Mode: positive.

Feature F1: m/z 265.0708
265.071,67 C13H13O6+ precursor
248.063,5
247.060,61 C13H11O5+ (loss of H2O)
221.081,10 C12H13O4+ (loss of CO2)
220.069,9
219.065,100 C12H11O4+ (loss of CH2O2)
204.074,7
203.070,93 C12H11O3+ (loss of CH2O3)
201.054,3
192.074,4
191.070,57 C11H11O3+ (loss of C2H2O3)
177.054,3
176.079,5
175.075,75 C11H11O2+ (loss of C2H2O4)
168.078,3
163.075,6 C10H11O2+ (loss of C3H2O4)
151.039,3
147.080,5 C10H11O+ (loss of C3H2O5)
Which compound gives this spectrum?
C13H13O6+; most likely C13H12O6 as [M+H]+. No structure assigned. Confidence 0.95. Retention time: 3.7 min.
Ranked candidates for C13H12O6 [M+H]+: COc1cc(O)c2c(c1)C1OC(=O)CC1(C)OC2=O: 0.14; none of these: 0.86

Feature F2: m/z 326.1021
326.104,57 C18H16NO5+ precursor
309.095,11
308.092,100 C18H14NO4+ (loss of H2O)
293.068,3
280.097,7 C17H14NO3+ (loss of CH2O2)
265.072,3
263.081,5
261.076,2
241.026,2
221.069,3
219.065,3
217.087,2
195.020,3
58.065,2
What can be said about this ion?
C18H16NO5+; most likely C18H15NO5 as [M+H]+. No structure assigned. Confidence 0.92. Retention time: 3.7 min.

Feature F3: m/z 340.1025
323.071,9
306.069,6
305.065,60 C15H13O7+ (loss of H2O + NH3)
296.092,5
287.055,6 C15H11O6+ (loss of 2 H2O + NH3)
269.044,16 C15H9O5+ (loss of H9NO3)
263.055,34 C13H11O6+ (loss of C2H7NO2)
262.079,9
261.076,100 C14H13O5+ (loss of CH5NO3)
245.044,10 C13H9O5+ (loss of C2H9NO3)
243.065,18 C14H11O4+ (loss of CH7NO4)
219.065,46 C12H11O4+ (loss of C3H7NO4)
217.086,7 C13H13O3+ (loss of C2H5NO5)
213.054,6 C13H9O3+ (loss of C2H9NO5)
191.070,6 C11H11O3+ (loss of C4H7NO5)
177.055,11 C10H9O3+ (loss of C5H9NO5)
150.091,6 C9H12NO+ (loss of C6H6O7)
148.039,18
Identity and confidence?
C15H18NO8+; most likely C15H14O8 as [M+NH4]+. No structure assigned. Confidence 0.98. Retention time: 3.7 min.
Ranked candidates for C15H14O8 [M+NH4]+: COc1cc(O)c(C(=O)O)c(C2=CC(=O)OC2(C)CC(=O)O)c1: 0.30; COc1cc(O)c2c(c1)C1(CC(=O)O)OC(=O)CC1(C)OC2=O: 0.16; COc1cc(O)c2c(c1)C(=CC(=O)O)C(C)(CC(=O)O)OC2=O: 0.14; COc1cc(O)c2c(c1)C1(CC(=O)OC1(C)CC(=O)O)OC2=O: 0.06; none of these: 0.34

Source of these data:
Sample origin: Alternaria
MS platform: Q Exactive
Method: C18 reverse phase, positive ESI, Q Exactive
Extract: ethyl acetate
Material: fungal culture extract
Time: 3 weeks
Dataset: Chemical and Genetic Fungal Diversity
Tags: LCMS, ALTERNARIA
